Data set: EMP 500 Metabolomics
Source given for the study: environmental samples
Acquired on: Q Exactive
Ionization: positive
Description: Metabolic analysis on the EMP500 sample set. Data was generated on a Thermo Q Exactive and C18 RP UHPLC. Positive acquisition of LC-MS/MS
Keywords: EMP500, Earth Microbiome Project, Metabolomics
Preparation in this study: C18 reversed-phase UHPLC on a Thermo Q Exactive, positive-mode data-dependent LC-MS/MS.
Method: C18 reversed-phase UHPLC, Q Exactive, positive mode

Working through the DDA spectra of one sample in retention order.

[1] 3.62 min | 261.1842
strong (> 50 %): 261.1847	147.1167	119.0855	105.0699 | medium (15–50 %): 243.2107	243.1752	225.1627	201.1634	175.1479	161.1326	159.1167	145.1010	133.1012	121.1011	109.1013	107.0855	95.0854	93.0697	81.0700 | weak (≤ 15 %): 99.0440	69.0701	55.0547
Composition C17H25O2+; not identified further.
Peak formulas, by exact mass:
  m/z 55.0547 C4H7+
  m/z 69.0701 C5H9+ (loss of C12H16O2)
  m/z 81.0700 C6H9+ (loss of C11H16O2)
  m/z 93.0697 C7H9+ (loss of C10H16O2)
  m/z 95.0854 C7H11+ (loss of C10H14O2)
  m/z 99.0440 C5H7O2+ (loss of C12H18)
  m/z 105.0699 C8H9+ (loss of C9H16O2)
  m/z 107.0855 C8H11+ (loss of C9H14O2)
  m/z 109.1013 C8H13+ (loss of C9H12O2)
  m/z 119.0855 C9H11+ (loss of C8H14O2)
  m/z 121.1011 C9H13+ (loss of C8H12O2)
  m/z 133.1012 C10H13+ (loss of C7H12O2)
  m/z 145.1010 C11H13+ (loss of C6H12O2)
  m/z 147.1167 C11H15+ (loss of C6H10O2)
  m/z 159.1167 C12H15+ (loss of C5H10O2)
  m/z 161.1326 C12H17+ (loss of C5H8O2)
  m/z 175.1479 C13H19+ (loss of C4H6O2)
  m/z 201.1634 C15H21+ (loss of C2H4O2)
  m/z 225.1627 C17H21+ (loss of 2 H2O)
  m/z 243.1752 C17H23O+ (loss of H2O)
  m/z 261.1847 C17H25O2+ (precursor)

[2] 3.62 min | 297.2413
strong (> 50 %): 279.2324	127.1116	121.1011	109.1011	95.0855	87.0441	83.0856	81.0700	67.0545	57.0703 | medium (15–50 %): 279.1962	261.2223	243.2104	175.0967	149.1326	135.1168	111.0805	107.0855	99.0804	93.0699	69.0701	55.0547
Composition C18H33O3+; not identified further.
Peak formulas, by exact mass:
  m/z 55.0547 C4H7+
  m/z 57.0703 C4H9+
  m/z 67.0545 C5H7+
  m/z 69.0701 C5H9+
  m/z 81.0700 C6H9+
  m/z 83.0856 C6H11+
  m/z 87.0441 C4H7O2+
  m/z 93.0699 C7H9+
  m/z 95.0855 C7H11+
  m/z 99.0804 C6H11O+ (loss of C12H22O2)
  m/z 107.0855 C8H11+ (loss of C10H22O3)
  m/z 109.1011 C8H13+ (loss of C10H20O3)
  m/z 111.0805 C7H11O+ (loss of C11H22O2)
  m/z 121.1011 C9H13+ (loss of C9H20O3)
  m/z 127.1116 C8H15O+ (loss of C10H18O2)
  m/z 135.1168 C10H15+ (loss of C8H18O3)
  m/z 149.1326 C11H17+ (loss of C7H16O3)
  m/z 243.2104 C18H27+ (loss of 3 H2O)
  m/z 261.2223 C18H29O+ (loss of 2 H2O)
  m/z 279.2324 C18H31O2+ (loss of H2O)

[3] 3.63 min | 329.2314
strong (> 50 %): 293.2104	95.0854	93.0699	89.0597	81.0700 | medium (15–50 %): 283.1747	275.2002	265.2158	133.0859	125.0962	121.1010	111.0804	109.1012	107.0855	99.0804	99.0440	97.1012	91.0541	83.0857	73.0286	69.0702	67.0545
C18H33O5+; most likely C18H32O5 as [M+H]+. No structure assigned.
Peak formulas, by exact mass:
  m/z 67.0545 C5H7+
  m/z 69.0702 C5H9+
  m/z 73.0286 C3H5O2+
  m/z 81.0700 C6H9+
  m/z 83.0857 C6H11+
  m/z 91.0541 C7H7+
  m/z 93.0699 C7H9+
  m/z 95.0854 C7H11+
  m/z 97.1012 C7H13+
  m/z 99.0440 C5H7O2+
  m/z 99.0804 C6H11O+
  m/z 107.0855 C8H11+
  m/z 109.1012 C8H13+
  m/z 111.0804 C7H11O+
  m/z 121.1010 C9H13+
  m/z 125.0962 C8H13O+
  m/z 265.2158 C17H29O2+ (loss of CH2O2 + H2O)
  m/z 275.2002 C18H27O2+ (loss of 3 H2O)
  m/z 293.2104 C18H29O3+ (loss of 2 H2O)

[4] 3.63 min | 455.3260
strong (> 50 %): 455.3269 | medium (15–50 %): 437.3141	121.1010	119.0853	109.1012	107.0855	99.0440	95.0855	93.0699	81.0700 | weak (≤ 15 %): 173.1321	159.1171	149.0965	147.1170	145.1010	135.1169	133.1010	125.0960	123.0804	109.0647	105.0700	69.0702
Formula C28H42N2O3 ([M+H]+), rings plus double bonds: 9. No structure assigned.
Peak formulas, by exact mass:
  m/z 69.0702 C5H9+
  m/z 81.0700 C6H9+
  m/z 93.0699 C7H9+
  m/z 95.0855 C7H11+
  m/z 99.0440 C5H7O2+
  m/z 105.0700 C8H9+
  m/z 107.0855 C8H11+
  m/z 109.0647 C7H9O+
  m/z 109.1012 C8H13+
  m/z 119.0853 C9H11+
  m/z 121.1010 C9H13+
  m/z 123.0804 C8H11O+
  m/z 125.0960 C8H13O+
  m/z 133.1010 C10H13+
  m/z 135.1169 C10H15+
  m/z 145.1010 C11H13+
  m/z 147.1170 C11H15+
  m/z 149.0965 C10H13O+
  m/z 159.1171 C12H15+
  m/z 173.1321 C13H17+
  m/z 437.3141 C28H41N2O2+ (loss of H2O)
  m/z 455.3269 C28H43N2O3+ (precursor)

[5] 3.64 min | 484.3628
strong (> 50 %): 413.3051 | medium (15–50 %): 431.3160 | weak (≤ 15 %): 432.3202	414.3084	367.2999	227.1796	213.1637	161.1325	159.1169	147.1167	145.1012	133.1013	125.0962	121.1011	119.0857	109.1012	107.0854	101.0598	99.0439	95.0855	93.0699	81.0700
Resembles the [M+NH4]+ spectrum of trihydroxycholestanoic acid (CC(CCCC(C)C1CCC2C3C(O)CC4CC(O)CCC4(C)C3CC(O)C12C)C(=O)O, m/z 468.3684); the precursor differs by +O. So [M+NH4]+ of C27H46O6. Probably an extra oxygen (hydroxylated or oxidized form); the site is not known. The formula is firmer than the structure.
Peak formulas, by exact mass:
  m/z 81.0700 C6H9+
  m/z 93.0699 C7H9+
  m/z 95.0855 C7H11+
  m/z 107.0854 C8H11+
  m/z 109.1012 C8H13+
  m/z 119.0857 C9H11+
  m/z 121.1011 C9H13+
  m/z 125.0962 C8H13O+
  m/z 133.1013 C10H13+
  m/z 145.1012 C11H13+
  m/z 147.1167 C11H15+
  m/z 159.1169 C12H15+
  m/z 161.1325 C12H17+
  m/z 213.1637 C16H21+
  m/z 227.1796 C17H23+
  m/z 413.3051 C27H41O3+ (loss of H9NO3)
  m/z 431.3160 C27H43O4+ (loss of 2 H2O + NH3)

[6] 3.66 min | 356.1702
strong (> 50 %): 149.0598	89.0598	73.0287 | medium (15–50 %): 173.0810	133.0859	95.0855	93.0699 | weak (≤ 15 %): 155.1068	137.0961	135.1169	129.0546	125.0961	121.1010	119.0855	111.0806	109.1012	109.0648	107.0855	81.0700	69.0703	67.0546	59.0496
C17H26NO7+; most likely C17H22O7 as [M+NH4]+. No structure assigned. Class: Benzene and substituted derivatives.
Peak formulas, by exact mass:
  m/z 59.0496 C3H7O+
  m/z 67.0546 C5H7+
  m/z 69.0703 C5H9+
  m/z 73.0287 C3H5O2+
  m/z 81.0700 C6H9+
  m/z 89.0598 C4H9O2+
  m/z 93.0699 C7H9+
  m/z 95.0855 C7H11+
  m/z 107.0855 C8H11+
  m/z 109.0648 C7H9O+
  m/z 109.1012 C8H13+
  m/z 111.0806 C7H11O+
  m/z 119.0855 C9H11+
  m/z 121.1010 C9H13+
  m/z 125.0961 C8H13O+
  m/z 129.0546 C6H9O3+
  m/z 133.0859 C6H13O3+
  m/z 135.1169 C10H15+
  m/z 137.0961 C9H13O+
  m/z 149.0598 C9H9O2+
  m/z 155.1068 C9H15O2+
  m/z 173.0810 C8H13O4+ (loss of C9H13NO3)

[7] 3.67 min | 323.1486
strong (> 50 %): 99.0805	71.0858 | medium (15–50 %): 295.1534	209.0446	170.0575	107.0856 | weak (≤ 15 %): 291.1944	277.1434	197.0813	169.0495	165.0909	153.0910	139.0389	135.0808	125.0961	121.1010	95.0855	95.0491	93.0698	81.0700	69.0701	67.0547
Composition C17H23O6+; not identified further.
Peak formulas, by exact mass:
  m/z 67.0547 C5H7+
  m/z 69.0701 C5H9+
  m/z 71.0858 C5H11+
  m/z 81.0700 C6H9+
  m/z 93.0698 C7H9+
  m/z 95.0491 C6H7O+
  m/z 95.0855 C7H11+
  m/z 99.0805 C6H11O+
  m/z 107.0856 C8H11+
  m/z 121.1010 C9H13+
  m/z 125.0961 C8H13O+ (loss of C9H10O5)
  m/z 135.0808 C9H11O+ (loss of C8H12O5)
  m/z 139.0389 C7H7O3+ (loss of C10H16O3)
  m/z 153.0910 C9H13O2+ (loss of C8H10O4)
  m/z 165.0909 C10H13O2+ (loss of C7H10O4)
  m/z 169.0495 C8H9O4+ (loss of C9H14O2)
  m/z 170.0575 C8H10O4+•
  m/z 197.0813 C10H13O4+ (loss of C7H10O2)
  m/z 209.0446 C10H9O5+ (loss of C7H14O)
  m/z 277.1434 C16H21O4+ (loss of CH2O2)
  m/z 295.1534 C16H23O5+ (loss of CO)

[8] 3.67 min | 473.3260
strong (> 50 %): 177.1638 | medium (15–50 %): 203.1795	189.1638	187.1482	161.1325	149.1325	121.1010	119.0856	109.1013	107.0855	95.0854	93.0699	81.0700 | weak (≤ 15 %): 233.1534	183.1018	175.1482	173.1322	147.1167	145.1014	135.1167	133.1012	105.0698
C29H45O5+; most likely C29H44O5 as [M+H]+. No structure assigned.
Peak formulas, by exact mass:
  m/z 81.0700 C6H9+
  m/z 93.0699 C7H9+
  m/z 95.0854 C7H11+
  m/z 105.0698 C8H9+
  m/z 107.0855 C8H11+
  m/z 109.1013 C8H13+
  m/z 119.0856 C9H11+
  m/z 121.1010 C9H13+
  m/z 133.1012 C10H13+
  m/z 135.1167 C10H15+
  m/z 145.1014 C11H13+
  m/z 147.1167 C11H15+
  m/z 149.1325 C11H17+
  m/z 161.1325 C12H17+
  m/z 173.1322 C13H17+
  m/z 175.1482 C13H19+
  m/z 177.1638 C13H21+
  m/z 183.1018 C10H15O3+
  m/z 187.1482 C14H19+
  m/z 189.1638 C14H21+
  m/z 203.1795 C15H23+
  m/z 233.1534 C15H21O2+

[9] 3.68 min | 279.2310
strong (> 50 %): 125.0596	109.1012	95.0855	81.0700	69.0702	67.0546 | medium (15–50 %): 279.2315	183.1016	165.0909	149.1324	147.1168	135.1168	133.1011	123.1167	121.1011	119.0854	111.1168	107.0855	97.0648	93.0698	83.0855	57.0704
Composition C18H31O2+; not identified further.
Peak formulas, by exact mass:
  m/z 57.0704 C4H9+
  m/z 67.0546 C5H7+
  m/z 69.0702 C5H9+
  m/z 81.0700 C6H9+ (loss of C12H22O2)
  m/z 83.0855 C6H11+ (loss of C12H20O2)
  m/z 93.0698 C7H9+ (loss of C11H22O2)
  m/z 95.0855 C7H11+ (loss of C11H20O2)
  m/z 97.0648 C6H9O+ (loss of C12H22O)
  m/z 107.0855 C8H11+ (loss of C10H20O2)
  m/z 109.1012 C8H13+ (loss of C10H18O2)
  m/z 111.1168 C8H15+ (loss of C10H16O2)
  m/z 119.0854 C9H11+ (loss of C9H20O2)
  m/z 121.1011 C9H13+ (loss of C9H18O2)
  m/z 123.1167 C9H15+ (loss of C9H16O2)
  m/z 125.0596 C7H9O2+ (loss of C11H22)
  m/z 133.1011 C10H13+ (loss of C8H18O2)
  m/z 135.1168 C10H15+ (loss of C8H16O2)
  m/z 147.1168 C11H15+ (loss of C7H16O2)
  m/z 149.1324 C11H17+ (loss of C7H14O2)
  m/z 165.0909 C10H13O2+ (loss of C8H18)
  m/z 279.2315 C18H31O2+ (precursor)

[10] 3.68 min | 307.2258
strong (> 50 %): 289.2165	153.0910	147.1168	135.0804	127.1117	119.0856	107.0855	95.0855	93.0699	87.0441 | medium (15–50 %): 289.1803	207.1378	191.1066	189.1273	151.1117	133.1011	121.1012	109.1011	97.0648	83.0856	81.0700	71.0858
C19H31O3+; most likely C19H30O3 as [M+H]+. No structure assigned.
Peak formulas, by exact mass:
  m/z 71.0858 C5H11+
  m/z 81.0700 C6H9+
  m/z 83.0856 C6H11+
  m/z 87.0441 C4H7O2+
  m/z 93.0699 C7H9+
  m/z 95.0855 C7H11+
  m/z 97.0648 C6H9O+
  m/z 107.0855 C8H11+
  m/z 109.1011 C8H13+ (loss of C11H18O3)
  m/z 119.0856 C9H11+ (loss of C10H20O3)
  m/z 121.1012 C9H13+ (loss of C10H18O3)
  m/z 127.1117 C8H15O+ (loss of C11H16O2)
  m/z 133.1011 C10H13+ (loss of C9H18O3)
  m/z 135.0804 C9H11O+ (loss of C10H20O2)
  m/z 147.1168 C11H15+ (loss of C8H16O3)
  m/z 151.1117 C10H15O+ (loss of C9H16O2)
  m/z 153.0910 C9H13O2+ (loss of C10H18O)
  m/z 189.1273 C13H17O+ (loss of C6H14O2)
  m/z 191.1066 C12H15O2+ (loss of C7H16O)
  m/z 207.1378 C13H19O2+ (loss of C6H12O)
  m/z 289.2165 C19H29O2+ (loss of H2O)

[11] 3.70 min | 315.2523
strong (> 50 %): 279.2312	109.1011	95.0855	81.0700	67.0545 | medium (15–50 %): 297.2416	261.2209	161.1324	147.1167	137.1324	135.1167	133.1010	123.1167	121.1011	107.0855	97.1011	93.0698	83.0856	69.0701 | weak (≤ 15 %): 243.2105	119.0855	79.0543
C18H35O4+; most likely C18H34O4 as [M+H]+. No structure assigned.
Ranked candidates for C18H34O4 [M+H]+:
  18-hydroxy-(9,10)-epoxy-octadecanoate, O=C(O)CCCCCCCC1OC1CCCCCCCCO, p=10%
  other, p=90%
Peak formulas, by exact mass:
  m/z 67.0545 C5H7+
  m/z 69.0701 C5H9+
  m/z 79.0543 C6H7+
  m/z 81.0700 C6H9+
  m/z 83.0856 C6H11+
  m/z 93.0698 C7H9+
  m/z 95.0855 C7H11+
  m/z 97.1011 C7H13+
  m/z 107.0855 C8H11+
  m/z 109.1011 C8H13+
  m/z 119.0855 C9H11+ (loss of C9H24O4)
  m/z 121.1011 C9H13+ (loss of C9H22O4)
  m/z 123.1167 C9H15+ (loss of C9H20O4)
  m/z 133.1010 C10H13+ (loss of C8H22O4)
  m/z 135.1167 C10H15+ (loss of C8H20O4)
  m/z 137.1324 C10H17+ (loss of C8H18O4)
  m/z 147.1167 C11H15+ (loss of C7H20O4)
  m/z 161.1324 C12H17+ (loss of C6H18O4)
  m/z 243.2105 C18H27+ (loss of H8O4)
  m/z 261.2209 C18H29O+ (loss of 3 H2O)
  m/z 279.2312 C18H31O2+ (loss of 2 H2O)
  m/z 297.2416 C18H33O3+ (loss of H2O)

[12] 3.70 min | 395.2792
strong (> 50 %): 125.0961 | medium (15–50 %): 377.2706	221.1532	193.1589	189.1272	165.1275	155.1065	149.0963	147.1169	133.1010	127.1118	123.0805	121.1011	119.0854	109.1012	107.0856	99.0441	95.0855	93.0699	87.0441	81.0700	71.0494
Composition C23H39O5+; not identified further.
Peak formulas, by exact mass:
  m/z 71.0494 C4H7O+
  m/z 81.0700 C6H9+
  m/z 87.0441 C4H7O2+
  m/z 93.0699 C7H9+
  m/z 95.0855 C7H11+
  m/z 99.0441 C5H7O2+
  m/z 107.0856 C8H11+
  m/z 109.1012 C8H13+
  m/z 119.0854 C9H11+
  m/z 121.1011 C9H13+
  m/z 123.0805 C8H11O+
  m/z 125.0961 C8H13O+
  m/z 127.1118 C8H15O+
  m/z 133.1010 C10H13+
  m/z 147.1169 C11H15+
  m/z 149.0963 C10H13O+
  m/z 155.1065 C9H15O2+
  m/z 165.1275 C11H17O+
  m/z 189.1272 C13H17O+
  m/z 193.1589 C13H21O+
  m/z 221.1532 C14H21O2+ (loss of C9H18O3)

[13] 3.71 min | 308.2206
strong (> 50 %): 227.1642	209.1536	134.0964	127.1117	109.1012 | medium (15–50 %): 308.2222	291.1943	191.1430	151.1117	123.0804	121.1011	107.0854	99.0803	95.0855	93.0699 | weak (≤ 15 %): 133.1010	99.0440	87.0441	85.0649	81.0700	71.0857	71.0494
Composition C18H30NO3+; not identified further.
Peak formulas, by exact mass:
  m/z 71.0494 C4H7O+
  m/z 71.0857 C5H11+
  m/z 81.0700 C6H9+
  m/z 85.0649 C5H9O+
  m/z 87.0441 C4H7O2+
  m/z 93.0699 C7H9+
  m/z 95.0855 C7H11+
  m/z 99.0440 C5H7O2+
  m/z 99.0803 C6H11O+
  m/z 107.0854 C8H11+
  m/z 109.1012 C8H13+ (loss of C10H17NO3)
  m/z 121.1011 C9H13+ (loss of C9H17NO3)
  m/z 123.0804 C8H11O+ (loss of C10H19NO2)
  m/z 127.1117 C8H15O+ (loss of C10H15NO2)
  m/z 133.1010 C10H13+ (loss of C8H17NO3)
  m/z 134.0964 C9H12N+ (loss of C9H18O3)
  m/z 151.1117 C10H15O+ (loss of C8H15NO2)
  m/z 191.1430 C13H19O+ (loss of C5H11NO2)
  m/z 209.1536 C13H21O2+ (loss of C5H9NO)
  m/z 227.1642 C13H23O3+ (loss of C5H7N)
  m/z 291.1943 C18H27O3+ (loss of NH3)
  m/z 308.2222 C18H30NO3+ (precursor)

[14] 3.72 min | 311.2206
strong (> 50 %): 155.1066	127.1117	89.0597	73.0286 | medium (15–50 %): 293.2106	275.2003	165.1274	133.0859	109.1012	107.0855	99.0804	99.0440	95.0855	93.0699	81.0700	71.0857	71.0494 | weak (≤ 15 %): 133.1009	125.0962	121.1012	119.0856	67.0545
Best ion formula, uncertain: C18H31O4+.
Peak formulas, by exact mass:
  m/z 67.0545 C5H7+
  m/z 71.0494 C4H7O+
  m/z 71.0857 C5H11+
  m/z 73.0286 C3H5O2+
  m/z 81.0700 C6H9+
  m/z 93.0699 C7H9+
  m/z 95.0855 C7H11+
  m/z 99.0440 C5H7O2+
  m/z 99.0804 C6H11O+
  m/z 107.0855 C8H11+
  m/z 109.1012 C8H13+
  m/z 119.0856 C9H11+ (loss of C9H20O4)
  m/z 121.1012 C9H13+ (loss of C9H18O4)
  m/z 125.0962 C8H13O+ (loss of C10H18O3)
  m/z 127.1117 C8H15O+ (loss of C10H16O3)
  m/z 133.1009 C10H13+ (loss of C8H18O4)
  m/z 155.1066 C9H15O2+ (loss of C9H16O2)
  m/z 165.1274 C11H17O+ (loss of C7H14O3)
  m/z 275.2003 C18H27O2+ (loss of 2 H2O)
  m/z 293.2106 C18H29O3+ (loss of H2O)

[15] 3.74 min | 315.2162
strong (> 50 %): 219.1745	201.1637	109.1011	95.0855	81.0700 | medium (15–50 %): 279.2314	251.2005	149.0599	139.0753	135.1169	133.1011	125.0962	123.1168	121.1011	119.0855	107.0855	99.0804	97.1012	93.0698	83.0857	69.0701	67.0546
C17H31O5+; most likely C17H30O5 as [M+H]+. No structure assigned.
Peak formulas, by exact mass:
  m/z 67.0546 C5H7+
  m/z 69.0701 C5H9+
  m/z 81.0700 C6H9+
  m/z 83.0857 C6H11+
  m/z 93.0698 C7H9+
  m/z 95.0855 C7H11+
  m/z 97.1012 C7H13+
  m/z 99.0804 C6H11O+
  m/z 107.0855 C8H11+
  m/z 109.1011 C8H13+
  m/z 119.0855 C9H11+ (loss of C8H20O5)
  m/z 121.1011 C9H13+ (loss of C8H18O5)
  m/z 123.1168 C9H15+ (loss of C8H16O5)
  m/z 125.0962 C8H13O+ (loss of C9H18O4)
  m/z 133.1011 C10H13+ (loss of C7H18O5)
  m/z 135.1169 C10H15+ (loss of C7H16O5)
  m/z 139.0753 C8H11O2+ (loss of C9H20O3)
  m/z 149.0599 C9H9O2+ (loss of C8H22O3)
  m/z 201.1637 C15H21+ (loss of C2H10O5)
  m/z 219.1745 C15H23O+ (loss of C2H8O4)
  m/z 251.2005 C16H27O2+ (loss of CH2O2 + H2O)

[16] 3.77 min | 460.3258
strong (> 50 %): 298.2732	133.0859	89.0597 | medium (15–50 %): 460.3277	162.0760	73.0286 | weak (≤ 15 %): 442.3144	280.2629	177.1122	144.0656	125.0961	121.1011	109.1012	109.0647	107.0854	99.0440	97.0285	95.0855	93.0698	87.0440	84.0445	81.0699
Best ion formula, uncertain: C24H46NO7+.
Peak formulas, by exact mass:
  m/z 73.0286 C3H5O2+
  m/z 81.0699 C6H9+
  m/z 84.0445 C4H6NO+
  m/z 87.0440 C4H7O2+
  m/z 93.0698 C7H9+
  m/z 95.0855 C7H11+
  m/z 97.0285 C5H5O2+
  m/z 99.0440 C5H7O2+
  m/z 107.0854 C8H11+
  m/z 109.0647 C7H9O+
  m/z 109.1012 C8H13+
  m/z 121.1011 C9H13+
  m/z 125.0961 C8H13O+
  m/z 144.0656 C6H10NO3+
  m/z 162.0760 C6H12NO4+
  m/z 280.2629 C18H34NO+ (loss of C6H12O6)
  m/z 298.2732 C18H36NO2+ (loss of C6H10O5)
  m/z 442.3144 C24H44NO6+ (loss of H2O)
  m/z 460.3277 C24H46NO7+ (precursor)

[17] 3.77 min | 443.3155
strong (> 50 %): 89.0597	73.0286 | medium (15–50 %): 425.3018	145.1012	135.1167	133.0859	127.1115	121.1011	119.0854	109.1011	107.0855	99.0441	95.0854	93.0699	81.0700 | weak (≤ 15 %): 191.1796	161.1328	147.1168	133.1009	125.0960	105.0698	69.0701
Composition C28H43O4+; not identified further.
Peak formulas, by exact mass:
  m/z 69.0701 C5H9+
  m/z 73.0286 C3H5O2+
  m/z 81.0700 C6H9+
  m/z 93.0699 C7H9+
  m/z 95.0854 C7H11+
  m/z 99.0441 C5H7O2+
  m/z 105.0698 C8H9+
  m/z 107.0855 C8H11+
  m/z 109.1011 C8H13+
  m/z 119.0854 C9H11+
  m/z 121.1011 C9H13+
  m/z 125.0960 C8H13O+
  m/z 127.1115 C8H15O+
  m/z 133.1009 C10H13+
  m/z 135.1167 C10H15+
  m/z 145.1012 C11H13+
  m/z 147.1168 C11H15+
  m/z 161.1328 C12H17+
  m/z 191.1796 C14H23+

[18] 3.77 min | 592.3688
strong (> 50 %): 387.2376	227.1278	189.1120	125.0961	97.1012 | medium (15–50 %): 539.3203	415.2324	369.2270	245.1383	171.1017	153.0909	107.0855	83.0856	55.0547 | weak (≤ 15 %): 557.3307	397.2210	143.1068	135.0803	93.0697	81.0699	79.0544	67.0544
C29H54NO11+; most likely C29H50O11 as [M+NH4]+. No structure assigned.
Peak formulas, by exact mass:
  m/z 55.0547 C4H7+
  m/z 67.0544 C5H7+
  m/z 79.0544 C6H7+
  m/z 81.0699 C6H9+
  m/z 83.0856 C6H11+
  m/z 93.0697 C7H9+
  m/z 97.1012 C7H13+
  m/z 107.0855 C8H11+
  m/z 125.0961 C8H13O+
  m/z 135.0803 C9H11O+
  m/z 143.1068 C8H15O2+
  m/z 153.0909 C9H13O2+
  m/z 171.1017 C9H15O3+
  m/z 189.1120 C9H17O4+
  m/z 227.1278 C12H19O4+
  m/z 245.1383 C12H21O5+
  m/z 369.2270 C20H33O6+
  m/z 387.2376 C20H35O7+
  m/z 415.2324 C21H35O8+ (loss of C8H19NO3)
  m/z 539.3203 C29H47O9+ (loss of 2 H2O + NH3)
  m/z 557.3307 C29H49O10+ (loss of H2O + NH3)

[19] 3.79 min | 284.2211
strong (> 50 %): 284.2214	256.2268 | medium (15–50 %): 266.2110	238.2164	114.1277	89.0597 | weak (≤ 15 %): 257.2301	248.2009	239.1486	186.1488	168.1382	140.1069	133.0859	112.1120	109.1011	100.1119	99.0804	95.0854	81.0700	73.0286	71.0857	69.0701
Composition C16H30NO3+; not identified further.
Peak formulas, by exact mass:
  m/z 69.0701 C5H9+
  m/z 71.0857 C5H11+
  m/z 73.0286 C3H5O2+
  m/z 81.0700 C6H9+
  m/z 95.0854 C7H11+ (loss of C9H19NO3)
  m/z 99.0804 C6H11O+ (loss of C10H19NO2)
  m/z 100.1119 C6H14N+ (loss of C10H16O3)
  m/z 109.1011 C8H13+ (loss of C8H17NO3)
  m/z 112.1120 C7H14N+ (loss of C9H16O3)
  m/z 114.1277 C7H16N+ (loss of C9H14O3)
  m/z 140.1069 C8H14NO+ (loss of C8H16O2)
  m/z 168.1382 C10H18NO+ (loss of C6H12O2)
  m/z 186.1488 C10H20NO2+ (loss of C6H10O)
  m/z 238.2164 C15H28NO+ (loss of CH2O2)
  m/z 248.2009 C16H26NO+ (loss of 2 H2O)
  m/z 256.2268 C15H30NO2+ (loss of CO)
  m/z 266.2110 C16H28NO2+ (loss of H2O)
  m/z 284.2214 C16H30NO3+ (precursor)

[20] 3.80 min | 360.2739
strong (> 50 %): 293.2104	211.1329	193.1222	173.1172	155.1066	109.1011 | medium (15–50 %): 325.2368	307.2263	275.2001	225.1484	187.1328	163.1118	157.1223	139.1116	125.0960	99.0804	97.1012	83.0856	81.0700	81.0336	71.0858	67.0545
C19H38NO5+; most likely C19H34O5 as [M+NH4]+. No structure assigned. Class: Fatty Acyls.
Peak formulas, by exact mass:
  m/z 67.0545 C5H7+
  m/z 71.0858 C5H11+
  m/z 81.0336 C5H5O+
  m/z 81.0700 C6H9+
  m/z 83.0856 C6H11+
  m/z 97.1012 C7H13+
  m/z 99.0804 C6H11O+
  m/z 109.1011 C8H13+
  m/z 125.0960 C8H13O+
  m/z 139.1116 C9H15O+
  m/z 155.1066 C9H15O2+
  m/z 157.1223 C9H17O2+
  m/z 163.1118 C11H15O+ (loss of C8H23NO4)
  m/z 173.1172 C9H17O3+ (loss of C10H21NO2)
  m/z 187.1328 C10H19O3+ (loss of C9H19NO2)
  m/z 193.1222 C12H17O2+ (loss of C7H21NO3)
  m/z 275.2001 C18H27O2+ (loss of CH11NO3)
  m/z 293.2104 C18H29O3+ (loss of CH9NO2)
  m/z 307.2263 C19H31O3+ (loss of 2 H2O + NH3)
  m/z 325.2368 C19H33O4+ (loss of H2O + NH3)

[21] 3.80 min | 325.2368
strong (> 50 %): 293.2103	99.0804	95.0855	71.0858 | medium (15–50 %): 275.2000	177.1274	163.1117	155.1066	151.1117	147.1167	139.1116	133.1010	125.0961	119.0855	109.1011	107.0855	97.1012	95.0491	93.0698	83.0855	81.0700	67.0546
Composition C19H33O4+; not identified further.
Peak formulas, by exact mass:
  m/z 67.0546 C5H7+
  m/z 71.0858 C5H11+
  m/z 81.0700 C6H9+
  m/z 83.0855 C6H11+
  m/z 93.0698 C7H9+
  m/z 95.0491 C6H7O+
  m/z 95.0855 C7H11+
  m/z 97.1012 C7H13+
  m/z 99.0804 C6H11O+
  m/z 107.0855 C8H11+
  m/z 109.1011 C8H13+
  m/z 119.0855 C9H11+
  m/z 125.0961 C8H13O+
  m/z 133.1010 C10H13+ (loss of C9H20O4)
  m/z 139.1116 C9H15O+ (loss of C10H18O3)
  m/z 147.1167 C11H15+ (loss of C8H18O4)
  m/z 151.1117 C10H15O+ (loss of C9H18O3)
  m/z 155.1066 C9H15O2+ (loss of C10H18O2)
  m/z 163.1117 C11H15O+ (loss of C8H18O3)
  m/z 177.1274 C12H17O+ (loss of C7H16O3)
  m/z 275.2000 C18H27O2+ (loss of CH6O2)
  m/z 293.2103 C18H29O3+ (loss of CH4O)

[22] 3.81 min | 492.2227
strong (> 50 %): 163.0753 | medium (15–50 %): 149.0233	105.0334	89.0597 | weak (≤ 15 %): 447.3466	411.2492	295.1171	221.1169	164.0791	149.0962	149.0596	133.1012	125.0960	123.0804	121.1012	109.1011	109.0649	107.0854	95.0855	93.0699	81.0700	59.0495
C25H34NO9+; most likely C25H30O9 as [M+NH4]+. No structure assigned.
Peak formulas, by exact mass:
  m/z 89.0597 C4H9O2+
  m/z 105.0334 C7H5O+
  m/z 125.0960 C8H13O+
  m/z 149.0233 C8H5O3+
  m/z 149.0596 C9H9O2+
  m/z 163.0753 C10H11O2+
  m/z 295.1171 C15H19O6+ (loss of C10H15NO3)

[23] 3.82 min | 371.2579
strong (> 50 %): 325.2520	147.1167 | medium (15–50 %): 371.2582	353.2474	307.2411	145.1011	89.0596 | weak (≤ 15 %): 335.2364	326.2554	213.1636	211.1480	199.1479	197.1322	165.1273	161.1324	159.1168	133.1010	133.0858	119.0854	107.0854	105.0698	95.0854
Composition C24H35O3+; not identified further. Class: Steroids and steroid derivatives.
Peak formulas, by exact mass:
  m/z 95.0854 C7H11+
  m/z 105.0698 C8H9+
  m/z 107.0854 C8H11+
  m/z 119.0854 C9H11+
  m/z 133.1010 C10H13+
  m/z 145.1011 C11H13+
  m/z 147.1167 C11H15+
  m/z 159.1168 C12H15+
  m/z 161.1324 C12H17+
  m/z 165.1273 C11H17O+
  m/z 197.1322 C15H17+ (loss of C9H18O3)
  m/z 199.1479 C15H19+ (loss of C9H16O3)
  m/z 211.1480 C16H19+ (loss of C8H16O3)
  m/z 213.1636 C16H21+ (loss of C8H14O3)
  m/z 307.2411 C23H31+ (loss of CH2O2 + H2O)
  m/z 325.2520 C23H33O+ (loss of CH2O2)
  m/z 335.2364 C24H31O+ (loss of 2 H2O)
  m/z 353.2474 C24H33O2+ (loss of H2O)
  m/z 371.2582 C24H35O3+ (precursor)

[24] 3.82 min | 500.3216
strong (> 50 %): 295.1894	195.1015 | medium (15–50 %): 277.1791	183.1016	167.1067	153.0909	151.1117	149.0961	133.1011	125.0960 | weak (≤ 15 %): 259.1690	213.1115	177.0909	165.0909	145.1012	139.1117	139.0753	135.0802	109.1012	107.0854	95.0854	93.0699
C26H46NO8+; most likely C26H42O8 as [M+NH4]+. No structure assigned.
Peak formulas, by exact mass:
  m/z 93.0699 C7H9+
  m/z 95.0854 C7H11+
  m/z 107.0854 C8H11+
  m/z 109.1012 C8H13+
  m/z 125.0960 C8H13O+
  m/z 133.1011 C10H13+
  m/z 135.0802 C9H11O+
  m/z 139.0753 C8H11O2+
  m/z 139.1117 C9H15O+
  m/z 145.1012 C11H13+
  m/z 149.0961 C10H13O+
  m/z 151.1117 C10H15O+
  m/z 153.0909 C9H13O2+
  m/z 165.0909 C10H13O2+
  m/z 167.1067 C10H15O2+
  m/z 177.0909 C11H13O2+
  m/z 183.1016 C10H15O3+
  m/z 195.1015 C11H15O3+
  m/z 213.1115 C11H17O4+
  m/z 259.1690 C17H23O2+
  m/z 277.1791 C17H25O3+
  m/z 295.1894 C17H27O4+

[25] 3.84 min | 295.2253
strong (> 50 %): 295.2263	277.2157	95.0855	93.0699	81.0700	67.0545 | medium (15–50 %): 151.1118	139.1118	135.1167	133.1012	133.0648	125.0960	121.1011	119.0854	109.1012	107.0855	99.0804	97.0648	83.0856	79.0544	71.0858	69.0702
Composition C18H31O3+; not identified further.
Peak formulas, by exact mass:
  m/z 67.0545 C5H7+
  m/z 69.0702 C5H9+
  m/z 71.0858 C5H11+
  m/z 79.0544 C6H7+
  m/z 81.0700 C6H9+
  m/z 83.0856 C6H11+
  m/z 93.0699 C7H9+
  m/z 95.0855 C7H11+
  m/z 97.0648 C6H9O+ (loss of C12H22O2)
  m/z 99.0804 C6H11O+ (loss of C12H20O2)
  m/z 107.0855 C8H11+ (loss of C10H20O3)
  m/z 109.1012 C8H13+ (loss of C10H18O3)
  m/z 119.0854 C9H11+ (loss of C9H20O3)
  m/z 121.1011 C9H13+ (loss of C9H18O3)
  m/z 125.0960 C8H13O+ (loss of C10H18O2)
  m/z 133.0648 C9H9O+ (loss of C9H22O2)
  m/z 133.1012 C10H13+ (loss of C8H18O3)
  m/z 135.1167 C10H15+ (loss of C8H16O3)
  m/z 139.1118 C9H15O+ (loss of C9H16O2)
  m/z 151.1118 C10H15O+ (loss of C8H16O2)
  m/z 277.2157 C18H29O2+ (loss of H2O)
  m/z 295.2263 C18H31O3+ (precursor)
